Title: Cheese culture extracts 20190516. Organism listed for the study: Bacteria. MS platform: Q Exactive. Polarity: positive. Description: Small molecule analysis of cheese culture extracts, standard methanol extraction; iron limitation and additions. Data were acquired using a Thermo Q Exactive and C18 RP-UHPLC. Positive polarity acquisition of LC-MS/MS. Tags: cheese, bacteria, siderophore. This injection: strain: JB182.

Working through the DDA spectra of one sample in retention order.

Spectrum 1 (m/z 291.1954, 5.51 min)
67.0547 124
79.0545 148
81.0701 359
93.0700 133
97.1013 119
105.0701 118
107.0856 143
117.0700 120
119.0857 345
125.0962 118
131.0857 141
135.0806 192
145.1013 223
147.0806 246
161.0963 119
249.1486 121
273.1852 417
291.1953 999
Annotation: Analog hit: FA 18:2;O3 | [M+H-2H2O]+ | delta -2.0157 | -H2. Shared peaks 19, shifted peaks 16. Ion formula C18H27O3+. The scaffold is a hypothesis.
Peak assignments: 291.1953 C18H27O3+ (precursor); 273.1852 C18H25O2+ (loss of H2O); 161.0963 C11H13O+; 147.0806 C10H11O+; 145.1013 C11H13+; 135.0806 C9H11O+; 131.0857 C10H11+; 125.0962 C8H13O+; 119.0857 C9H11+; 117.0700 C9H9+; 107.0856 C8H11+; 105.0701 C8H9+; 97.1013 C7H13+; 93.0700 C7H9+; 81.0701 C6H9+; 79.0545 C6H7+; 67.0547 C5H7+

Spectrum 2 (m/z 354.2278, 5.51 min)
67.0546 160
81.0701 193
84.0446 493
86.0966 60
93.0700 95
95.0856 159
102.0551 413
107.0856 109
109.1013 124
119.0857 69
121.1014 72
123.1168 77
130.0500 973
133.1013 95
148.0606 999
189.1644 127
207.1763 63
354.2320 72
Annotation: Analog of FA 13:1 amide of glutamic acid; mass difference +12.0000, +C. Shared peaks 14, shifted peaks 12. That gives C19H31NO5 ([M+H]+). The scaffold is a hypothesis.
Peak assignments: 354.2320 C19H32NO5+ (precursor); 189.1644 C14H21+; 148.0606 C5H10NO4+; 133.1013 C10H13+; 130.0500 C5H8NO3+; 123.1168 C9H15+; 121.1014 C9H13+; 119.0857 C9H11+; 109.1013 C8H13+; 107.0856 C8H11+; 102.0551 C4H8NO2+; 95.0856 C7H11+; 93.0700 C7H9+; 84.0446 C4H6NO+; 81.0701 C6H9+; 67.0546 C5H7+

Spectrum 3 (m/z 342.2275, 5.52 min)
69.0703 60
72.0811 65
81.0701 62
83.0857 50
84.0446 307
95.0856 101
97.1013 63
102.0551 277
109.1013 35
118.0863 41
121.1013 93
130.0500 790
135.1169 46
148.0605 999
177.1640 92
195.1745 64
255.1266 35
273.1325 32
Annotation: Composition C18H32NO5+; not identified further. Estimated probability 1.00.
Peak assignments: 195.1745 C13H23O+; 177.1640 C13H21+; 148.0605 C5H10NO4+; 135.1169 C10H15+; 130.0500 C5H8NO3+; 121.1013 C9H13+; 118.0863 C5H12NO2+; 102.0551 C4H8NO2+; 97.1013 C7H13+; 95.0856 C7H11+; 84.0446 C4H6NO+; 83.0857 C6H11+; 81.0701 C6H9+; 72.0811 C4H10N+; 69.0703 C5H9+

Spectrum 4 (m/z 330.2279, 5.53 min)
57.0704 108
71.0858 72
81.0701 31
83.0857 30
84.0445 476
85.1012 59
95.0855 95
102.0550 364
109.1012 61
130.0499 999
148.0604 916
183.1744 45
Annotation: Putatively glutamate dodecanoic acid (C17H31NO5, [M+H]+): CCCCCCCCCCCC(=O)NC(CCC(=O)O)C(=O)O The spectrum does not place double bonds or branches.
Peak assignments: 183.1744 C12H23O+; 148.0604 C5H10NO4+; 130.0499 C5H8NO3+; 109.1012 C8H13+; 102.0550 C4H8NO2+; 95.0855 C7H11+; 85.1012 C6H13+; 84.0445 C4H6NO+; 83.0857 C6H11+; 81.0701 C6H9+; 71.0858 C5H11+; 57.0704 C4H9+

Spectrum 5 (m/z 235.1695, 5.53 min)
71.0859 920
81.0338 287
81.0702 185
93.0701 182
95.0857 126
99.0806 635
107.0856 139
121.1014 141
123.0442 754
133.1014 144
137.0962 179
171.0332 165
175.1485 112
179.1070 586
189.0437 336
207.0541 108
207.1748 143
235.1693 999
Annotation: Composition C15H23O2+; not identified further. Estimated probability 1.00.
Peak assignments: 235.1693 C15H23O2+ (precursor); 207.1748 C14H23O+ (loss of CO); 179.1070 C11H15O2+ (loss of C4H8); 175.1485 C13H19+ (loss of C2H4O2); 137.0962 C9H13O+ (loss of C6H10O); 133.1014 C10H13+; 123.0442 C7H7O2+; 121.1014 C9H13+; 107.0856 C8H11+; 99.0806 C6H11O+; 95.0857 C7H11+; 93.0701 C7H9+; 81.0702 C6H9+; 81.0338 C5H5O+; 71.0859 C5H11+

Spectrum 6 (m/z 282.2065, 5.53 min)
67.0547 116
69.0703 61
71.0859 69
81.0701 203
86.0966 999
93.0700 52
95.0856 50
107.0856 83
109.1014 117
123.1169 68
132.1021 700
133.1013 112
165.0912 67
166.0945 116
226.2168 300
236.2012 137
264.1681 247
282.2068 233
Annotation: Ion C16H28NO3+, likely [M+H]+ of C16H27NO3; structure open. Estimated probability 0.91.
Peak assignments: 282.2068 C16H28NO3+ (precursor); 236.2012 C15H26NO+ (loss of CH2O2); 226.2168 C14H28NO+ (loss of C2O2); 165.0912 C10H13O2+; 133.1013 C10H13+; 132.1021 C6H14NO2+; 123.1169 C9H15+; 109.1014 C8H13+; 107.0856 C8H11+; 95.0856 C7H11+; 93.0700 C7H9+; 86.0966 C5H12N+; 81.0701 C6H9+; 71.0859 C5H11+; 69.0703 C5H9+; 67.0547 C5H7+

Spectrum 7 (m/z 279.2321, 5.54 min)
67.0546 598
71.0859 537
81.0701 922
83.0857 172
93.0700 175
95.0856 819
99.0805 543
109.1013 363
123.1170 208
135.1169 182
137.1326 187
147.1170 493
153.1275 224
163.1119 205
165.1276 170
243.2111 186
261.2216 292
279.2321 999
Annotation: Composition C18H31O2+; not identified further. Class: Fatty Acyls. Estimated probability 1.00.
Peak assignments: 279.2321 C18H31O2+ (precursor); 261.2216 C18H29O+ (loss of H2O); 243.2111 C18H27+ (loss of 2 H2O); 165.1276 C11H17O+; 163.1119 C11H15O+; 153.1275 C10H17O+; 147.1170 C11H15+; 137.1326 C10H17+; 135.1169 C10H15+; 123.1170 C9H15+; 109.1013 C8H13+; 99.0805 C6H11O+; 95.0856 C7H11+; 93.0700 C7H9+; 83.0857 C6H11+; 81.0701 C6H9+; 71.0859 C5H11+; 67.0546 C5H7+

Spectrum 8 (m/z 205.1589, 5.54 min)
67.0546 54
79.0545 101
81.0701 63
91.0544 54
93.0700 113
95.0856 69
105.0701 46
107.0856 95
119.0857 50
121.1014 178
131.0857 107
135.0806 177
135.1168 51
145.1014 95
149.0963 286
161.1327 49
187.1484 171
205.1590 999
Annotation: Composition C14H21O+; not identified further. Estimated probability 1.00.
Peak assignments: 205.1590 C14H21O+ (precursor); 187.1484 C14H19+ (loss of H2O); 161.1327 C12H17+ (loss of C2H4O); 149.0963 C10H13O+ (loss of C4H8); 145.1014 C11H13+ (loss of C3H8O); 135.1168 C10H15+ (loss of C4H6O); 135.0806 C9H11O+ (loss of C5H10); 131.0857 C10H11+ (loss of C4H10O); 121.1014 C9H13+ (loss of C5H8O); 119.0857 C9H11+ (loss of C5H10O); 107.0856 C8H11+ (loss of C6H10O); 105.0701 C8H9+; 95.0856 C7H11+; 93.0700 C7H9+; 91.0544 C7H7+; 81.0701 C6H9+; 79.0545 C6H7+; 67.0546 C5H7+

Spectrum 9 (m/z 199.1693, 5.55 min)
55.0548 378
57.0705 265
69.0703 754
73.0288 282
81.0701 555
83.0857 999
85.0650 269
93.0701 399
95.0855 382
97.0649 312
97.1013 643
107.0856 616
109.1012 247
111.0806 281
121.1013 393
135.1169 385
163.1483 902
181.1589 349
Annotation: Composition C12H23O2+; not identified further. Estimated probability 1.00.
Peak assignments: 181.1589 C12H21O+ (loss of H2O); 163.1483 C12H19+ (loss of 2 H2O); 135.1169 C10H15+ (loss of C2H8O2); 121.1013 C9H13+ (loss of C3H10O2); 111.0806 C7H11O+ (loss of C5H12O); 109.1012 C8H13+ (loss of C4H10O2); 107.0856 C8H11+ (loss of C4H12O2); 97.1013 C7H13+; 97.0649 C6H9O+; 95.0855 C7H11+; 93.0701 C7H9+; 85.0650 C5H9O+; 83.0857 C6H11+; 81.0701 C6H9+; 73.0288 C3H5O2+; 69.0703 C5H9+; 57.0705 C4H9+; 55.0548 C4H7+
Chance of each structure: 5-Dodecanolide, CCCCCCCC1CCCC(=O)O1 as [M+H]+ 0.30; 3-hydroxylauric acid, CCCCCCCCCC(O)CC(=O)O as [M+H-H2O]+ 0.03; none of these 0.67

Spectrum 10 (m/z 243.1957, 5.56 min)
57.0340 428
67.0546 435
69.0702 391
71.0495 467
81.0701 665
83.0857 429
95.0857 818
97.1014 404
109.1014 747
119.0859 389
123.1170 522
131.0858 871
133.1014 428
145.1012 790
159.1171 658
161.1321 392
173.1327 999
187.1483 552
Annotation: Best ion formula, uncertain: C14H27O3+. Estimated probability 0.86.
Peak assignments: 173.1327 C13H17+ (loss of CH10O3); 161.1321 C12H17+ (loss of C2H10O3); 159.1171 C12H15+ (loss of C2H12O3); 145.1012 C11H13+ (loss of C3H14O3); 133.1014 C10H13+; 131.0858 C10H11+; 123.1170 C9H15+; 119.0859 C9H11+; 109.1014 C8H13+; 97.1014 C7H13+; 95.0857 C7H11+; 83.0857 C6H11+; 81.0701 C6H9+; 71.0495 C4H7O+; 69.0702 C5H9+; 67.0546 C5H7+; 57.0340 C3H5O+

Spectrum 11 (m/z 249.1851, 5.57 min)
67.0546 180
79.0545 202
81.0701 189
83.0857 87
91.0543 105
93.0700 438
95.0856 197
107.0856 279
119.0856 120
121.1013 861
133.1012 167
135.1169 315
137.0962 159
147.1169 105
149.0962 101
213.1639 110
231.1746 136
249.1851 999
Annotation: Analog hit: FA 18:3;O | [M+H-H2O]+ | delta -28.0313 | -C2H4. (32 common, 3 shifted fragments) That gives C16H25O2+. Treat the relationship as a lead only.
Peak assignments: 249.1851 C16H25O2+ (precursor); 231.1746 C16H23O+ (loss of H2O); 213.1639 C16H21+ (loss of 2 H2O); 149.0962 C10H13O+; 147.1169 C11H15+; 137.0962 C9H13O+; 135.1169 C10H15+; 133.1012 C10H13+; 121.1013 C9H13+; 119.0856 C9H11+; 107.0856 C8H11+; 95.0856 C7H11+; 93.0700 C7H9+; 91.0543 C7H7+; 83.0857 C6H11+; 81.0701 C6H9+; 79.0545 C6H7+; 67.0546 C5H7+

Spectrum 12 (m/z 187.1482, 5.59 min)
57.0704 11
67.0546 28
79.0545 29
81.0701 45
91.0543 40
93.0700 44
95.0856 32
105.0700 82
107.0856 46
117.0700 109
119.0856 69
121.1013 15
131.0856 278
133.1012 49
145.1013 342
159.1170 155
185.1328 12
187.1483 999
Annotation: Composition C14H19+; not identified further. Estimated probability 1.00.
Peak assignments: 187.1483 C14H19+ (precursor); 159.1170 C12H15+ (loss of C2H4); 145.1013 C11H13+ (loss of C3H6); 133.1012 C10H13+ (loss of C4H6); 131.0856 C10H11+ (loss of C4H8); 121.1013 C9H13+ (loss of C5H6); 119.0856 C9H11+ (loss of C5H8); 117.0700 C9H9+ (loss of C5H10); 107.0856 C8H11+ (loss of C6H8); 105.0700 C8H9+ (loss of C6H10); 95.0856 C7H11+ (loss of C7H8); 93.0700 C7H9+ (loss of C7H10); 91.0543 C7H7+ (loss of C7H12); 81.0701 C6H9+; 79.0545 C6H7+; 67.0546 C5H7+

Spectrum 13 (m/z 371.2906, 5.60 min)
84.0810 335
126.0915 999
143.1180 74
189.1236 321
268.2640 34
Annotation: Ion C20H39N2O4+, likely [M+H]+ of C20H38N2O4; structure open. Estimated probability 0.99.
Peak assignments: 189.1236 C8H17N2O3+; 143.1180 C7H15N2O+; 126.0915 C7H12NO+; 84.0810 C5H10N+
Chance of each structure for C20H38N2O4 [M+H]+: 2-acetamido-6-(dodecanoylamino)hexanoic acid, CCCCCCCCCCCC(=O)NCCCCC(NC(C)=O)C(=O)O 0.35; CCCCCCCCCCCC(=O)NC(CCCCNC(C)=O)C(=O)O (in silico) 0.15; none of these 0.50

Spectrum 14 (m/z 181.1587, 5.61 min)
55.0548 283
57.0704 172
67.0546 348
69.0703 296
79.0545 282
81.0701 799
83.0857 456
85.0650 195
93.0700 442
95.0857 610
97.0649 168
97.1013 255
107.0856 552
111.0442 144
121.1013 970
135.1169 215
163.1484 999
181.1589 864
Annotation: Composition C12H21O+; not identified further. Estimated probability 1.00.
Peak assignments: 181.1589 C12H21O+ (precursor); 163.1484 C12H19+ (loss of H2O); 135.1169 C10H15+ (loss of C2H6O); 121.1013 C9H13+ (loss of C3H8O); 107.0856 C8H11+ (loss of C4H10O); 97.1013 C7H13+ (loss of C5H8O); 97.0649 C6H9O+ (loss of C6H12); 95.0857 C7H11+ (loss of C5H10O); 93.0700 C7H9+ (loss of C5H12O); 85.0650 C5H9O+ (loss of C7H12); 83.0857 C6H11+ (loss of C6H10O); 81.0701 C6H9+; 79.0545 C6H7+; 69.0703 C5H9+; 67.0546 C5H7+; 57.0704 C4H9+; 55.0548 C4H7+

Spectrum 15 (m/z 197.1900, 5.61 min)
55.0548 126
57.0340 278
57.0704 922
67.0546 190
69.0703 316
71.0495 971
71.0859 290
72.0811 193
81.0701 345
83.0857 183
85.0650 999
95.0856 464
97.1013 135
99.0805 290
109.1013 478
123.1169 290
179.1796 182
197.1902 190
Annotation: Composition C13H25O+; not identified further. Estimated probability 0.99.
Peak assignments: 197.1902 C13H25O+ (precursor); 179.1796 C13H23+ (loss of H2O); 123.1169 C9H15+ (loss of C4H10O); 109.1013 C8H13+ (loss of C5H12O); 99.0805 C6H11O+ (loss of C7H14); 97.1013 C7H13+; 95.0856 C7H11+; 85.0650 C5H9O+; 83.0857 C6H11+; 81.0701 C6H9+; 71.0859 C5H11+; 71.0495 C4H7O+; 69.0703 C5H9+; 67.0546 C5H7+; 57.0704 C4H9+; 57.0340 C3H5O+; 55.0548 C4H7+

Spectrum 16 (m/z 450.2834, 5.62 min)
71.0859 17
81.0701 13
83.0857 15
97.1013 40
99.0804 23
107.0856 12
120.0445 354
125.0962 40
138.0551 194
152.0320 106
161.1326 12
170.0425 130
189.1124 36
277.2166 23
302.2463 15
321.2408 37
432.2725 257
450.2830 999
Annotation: Ion C23H41NNaO6+, likely [M+Na]+ of C23H41NO6; structure open. Estimated probability 0.99.
Peak assignments: 450.2830 C23H41NNaO6+ (precursor); 432.2725 C23H39NNaO5+ (loss of H2O); 321.2408 C18H34NaO3+; 302.2463 C18H33NNaO+; 277.2166 C18H29O2+; 189.1124 C9H17O4+; 170.0425 C5H9NNaO4+; 152.0320 C5H7NNaO3+; 138.0551 C7H8NO2+; 125.0962 C8H13O+; 120.0445 C7H6NO+; 99.0804 C6H11O+; 97.1013 C7H13+; 83.0857 C6H11+; 71.0859 C5H11+

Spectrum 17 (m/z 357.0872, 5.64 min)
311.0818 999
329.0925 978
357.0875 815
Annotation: Ion C21H13N2O4+, likely [M+H]+ of C21H12N2O4; structure open. Estimated probability 0.98.
Peak assignments: 357.0875 C21H13N2O4+ (precursor); 329.0925 C20H13N2O3+ (loss of CO); 311.0818 C20H11N2O2+ (loss of CH2O2)
Chance of each structure for C21H12N2O4 [M+H]+: Malasseziazole B, O=Cc1c2[nH]c3ccccc3c2c(C(=O)C(=O)O)c2[nH]c3ccccc3c12 0.07; O=C(O)c1cccc2[nH]c3cc4c(=O)c5ccccc5[nH]c4cc3c(=O)c12 0.06; O=C(O)c1cc2c([nH]c3ccccc32)c(-c2coc3ccccc3c2=O)n1 (in silico) 0.03; none of these 0.84

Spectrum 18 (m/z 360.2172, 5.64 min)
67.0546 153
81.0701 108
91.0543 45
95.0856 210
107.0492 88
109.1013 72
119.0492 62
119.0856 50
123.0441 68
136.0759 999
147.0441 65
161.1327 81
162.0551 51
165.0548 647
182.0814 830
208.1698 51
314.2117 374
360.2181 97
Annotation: [M+H]+ of FA 12:2 amide of tyrosine, C21H29NO4; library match, given at the level the spectrum supports.
Peak assignments: 360.2181 C21H30NO4+ (precursor); 314.2117 C20H28NO2+ (loss of CH2O2); 208.1698 C13H22NO+; 182.0814 C9H12NO3+; 165.0548 C9H9O3+; 162.0551 C9H8NO2+; 161.1327 C12H17+; 147.0441 C9H7O2+; 136.0759 C8H10NO+; 123.0441 C7H7O2+; 119.0856 C9H11+; 119.0492 C8H7O+; 109.1013 C8H13+; 107.0492 C7H7O+; 95.0856 C7H11+; 91.0543 C7H7+; 81.0701 C6H9+; 67.0546 C5H7+

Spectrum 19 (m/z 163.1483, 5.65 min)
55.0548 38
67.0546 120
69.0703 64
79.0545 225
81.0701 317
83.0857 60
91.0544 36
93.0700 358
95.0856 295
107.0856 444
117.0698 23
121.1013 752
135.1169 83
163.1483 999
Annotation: Composition C12H19+; not identified further. Estimated probability 1.00.
Peak assignments: 163.1483 C12H19+ (precursor); 135.1169 C10H15+ (loss of C2H4); 121.1013 C9H13+ (loss of C3H6); 107.0856 C8H11+ (loss of C4H8); 95.0856 C7H11+ (loss of C5H8); 93.0700 C7H9+ (loss of C5H10); 91.0544 C7H7+ (loss of C5H12); 83.0857 C6H11+ (loss of C6H8); 81.0701 C6H9+ (loss of C6H10); 79.0545 C6H7+ (loss of C6H12); 69.0703 C5H9+ (loss of C7H10); 67.0546 C5H7+ (loss of C7H12); 55.0548 C4H7+

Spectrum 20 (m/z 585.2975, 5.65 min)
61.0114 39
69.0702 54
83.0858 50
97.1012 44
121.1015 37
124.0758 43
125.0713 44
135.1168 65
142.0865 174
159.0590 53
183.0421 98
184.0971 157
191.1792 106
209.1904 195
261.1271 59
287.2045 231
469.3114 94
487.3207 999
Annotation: Ion C25H50N2O9PS+, likely [M+H]+ of C25H49N2O9PS; structure open. Estimated probability 0.91.
Peak assignments: 487.3207 C25H47N2O5S+ (loss of H3PO4); 287.2045 C16H31O2S+; 209.1904 C14H25O+; 191.1792 C14H23+; 184.0971 C9H14NO3+; 183.0421 C5H12O5P+; 159.0590 C6H11N2OS+; 142.0865 C7H12NO2+; 135.1168 C10H15+; 125.0713 C6H9N2O+; 124.0758 C7H10NO+; 97.1012 C7H13+; 83.0858 C6H11+; 69.0702 C5H9+
Chance of each structure for C25H49N2O9PS [M+H]+: CCCCCCCCCCCC(O)CC(=O)SCCNC(=O)CCNC(=O)C(O)C(C)(C)COP(=O)(O)O 0.15; CC(C)(COP(=O)(O)O)C(O)C(=O)NCCC(=O)NCCSC(=O)CCCCCCCCCCCCCO (in silico) 0.11; none of these 0.74

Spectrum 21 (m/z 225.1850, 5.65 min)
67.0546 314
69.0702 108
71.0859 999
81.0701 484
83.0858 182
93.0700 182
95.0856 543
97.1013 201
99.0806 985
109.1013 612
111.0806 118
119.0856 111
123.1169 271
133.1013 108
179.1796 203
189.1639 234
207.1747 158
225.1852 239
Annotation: Composition C14H25O2+; not identified further. Estimated probability 0.99.
Peak assignments: 225.1852 C14H25O2+ (precursor); 207.1747 C14H23O+ (loss of H2O); 189.1639 C14H21+ (loss of 2 H2O); 179.1796 C13H23+ (loss of CH2O2); 123.1169 C9H15+; 119.0856 C9H11+; 111.0806 C7H11O+; 109.1013 C8H13+; 99.0806 C6H11O+; 97.1013 C7H13+; 95.0856 C7H11+; 93.0700 C7H9+; 83.0858 C6H11+; 81.0701 C6H9+; 71.0859 C5H11+; 69.0702 C5H9+; 67.0546 C5H7+

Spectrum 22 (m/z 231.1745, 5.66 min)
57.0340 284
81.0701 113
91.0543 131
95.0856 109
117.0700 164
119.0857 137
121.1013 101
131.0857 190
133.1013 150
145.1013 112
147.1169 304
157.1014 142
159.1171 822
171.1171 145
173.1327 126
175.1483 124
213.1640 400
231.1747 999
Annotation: Composition C16H23O+; not identified further. Estimated probability 1.00.
Peak assignments: 231.1747 C16H23O+ (precursor); 213.1640 C16H21+ (loss of H2O); 175.1483 C13H19+ (loss of C3H4O); 173.1327 C13H17+ (loss of C3H6O); 171.1171 C13H15+ (loss of C3H8O); 159.1171 C12H15+ (loss of C4H8O); 157.1014 C12H13+ (loss of C4H10O); 147.1169 C11H15+ (loss of C5H8O); 145.1013 C11H13+ (loss of C5H10O); 133.1013 C10H13+ (loss of C6H10O); 131.0857 C10H11+; 121.1013 C9H13+; 119.0857 C9H11+; 117.0700 C9H9+; 95.0856 C7H11+; 91.0543 C7H7+; 81.0701 C6H9+; 57.0340 C3H5O+

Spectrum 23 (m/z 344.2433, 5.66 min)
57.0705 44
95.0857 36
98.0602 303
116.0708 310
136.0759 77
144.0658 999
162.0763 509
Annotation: Ion C18H34NO5+, likely [M+H]+ of C18H33NO5; structure open. Estimated probability 0.99.
Peak assignments: 162.0763 C6H12NO4+; 144.0658 C6H10NO3+; 136.0759 C8H10NO+; 116.0708 C5H10NO2+; 98.0602 C5H8NO+; 57.0705 C4H9+

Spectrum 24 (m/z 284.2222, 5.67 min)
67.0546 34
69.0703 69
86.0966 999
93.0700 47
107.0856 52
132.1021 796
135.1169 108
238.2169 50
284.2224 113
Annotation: Ion C16H30NO3+, likely [M+H]+ of C16H29NO3; structure open. Estimated probability 0.73.
Peak assignments: 284.2224 C16H30NO3+ (precursor); 238.2169 C15H28NO+ (loss of CH2O2); 135.1169 C10H15+; 132.1021 C6H14NO2+; 107.0856 C8H11+; 93.0700 C7H9+; 86.0966 C5H12N+; 69.0703 C5H9+

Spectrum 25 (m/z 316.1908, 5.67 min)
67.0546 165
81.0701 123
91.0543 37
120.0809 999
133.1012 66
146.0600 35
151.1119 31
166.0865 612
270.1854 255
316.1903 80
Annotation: C19H25NO3, seen as [M+H]+: FA 10:2 amide of phenylalanine.
Peak assignments: 316.1903 C19H26NO3+ (precursor); 270.1854 C18H24NO+ (loss of CH2O2); 166.0865 C9H12NO2+; 151.1119 C10H15O+; 146.0600 C9H8NO+; 133.1012 C10H13+; 120.0809 C8H10N+; 91.0543 C7H7+; 81.0701 C6H9+; 67.0546 C5H7+

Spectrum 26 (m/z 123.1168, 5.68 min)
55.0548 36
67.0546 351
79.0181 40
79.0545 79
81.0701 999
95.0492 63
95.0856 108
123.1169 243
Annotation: Composition C9H15+; not identified further. May be an in-source fragment. Estimated probability 1.00. Co-elutes with 21, which gives this ion as a fragment: possibly formed in the source.
Peak assignments: 123.1169 C9H15+ (precursor); 95.0856 C7H11+ (loss of C2H4); 81.0701 C6H9+ (loss of C3H6); 79.0545 C6H7+ (loss of C3H8); 67.0546 C5H7+ (loss of C4H8)

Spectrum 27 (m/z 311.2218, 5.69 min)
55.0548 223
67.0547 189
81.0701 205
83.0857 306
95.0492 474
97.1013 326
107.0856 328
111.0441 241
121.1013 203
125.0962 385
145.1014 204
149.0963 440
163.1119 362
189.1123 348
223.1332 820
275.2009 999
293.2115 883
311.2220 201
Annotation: Composition C18H31O4+; not identified further. Estimated probability 1.00.
Peak assignments: 311.2220 C18H31O4+ (precursor); 293.2115 C18H29O3+ (loss of H2O); 275.2009 C18H27O2+ (loss of 2 H2O); 223.1332 C13H19O3+ (loss of C5H12O); 189.1123 C9H17O4+; 163.1119 C11H15O+; 149.0963 C10H13O+; 145.1014 C11H13+; 125.0962 C8H13O+; 121.1013 C9H13+; 111.0441 C6H7O2+; 107.0856 C8H11+; 97.1013 C7H13+; 95.0492 C6H7O+; 83.0857 C6H11+; 81.0701 C6H9+; 67.0547 C5H7+; 55.0548 C4H7+

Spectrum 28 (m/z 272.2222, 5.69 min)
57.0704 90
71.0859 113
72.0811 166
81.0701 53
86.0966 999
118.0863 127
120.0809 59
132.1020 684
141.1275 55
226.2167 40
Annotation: Ion C15H30NO3+, likely [M+H]+ of C15H29NO3; structure open. Class: Carboxylic acids and derivatives. Estimated probability 0.99.
Peak assignments: 226.2167 C14H28NO+ (loss of CH2O2); 141.1275 C9H17O+; 132.1020 C6H14NO2+; 120.0809 C8H10N+; 118.0863 C5H12NO2+; 86.0966 C5H12N+; 81.0701 C6H9+; 72.0811 C4H10N+; 71.0859 C5H11+; 57.0704 C4H9+
Chance of each structure for C15H29NO3 [M+H]+: Leu-C9:0, CCCCCCCCC(=O)NC(CC(C)C)C(=O)O (in silico) 0.12; 4-methyl-2-(7-methyloctanoylamino)pentanoic acid, CC(C)CCCCCC(=O)NC(CC(C)C)C(=O)O 0.04; none of these 0.84

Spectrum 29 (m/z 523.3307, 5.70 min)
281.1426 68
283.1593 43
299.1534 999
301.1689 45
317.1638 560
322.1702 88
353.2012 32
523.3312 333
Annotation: Not annotated.
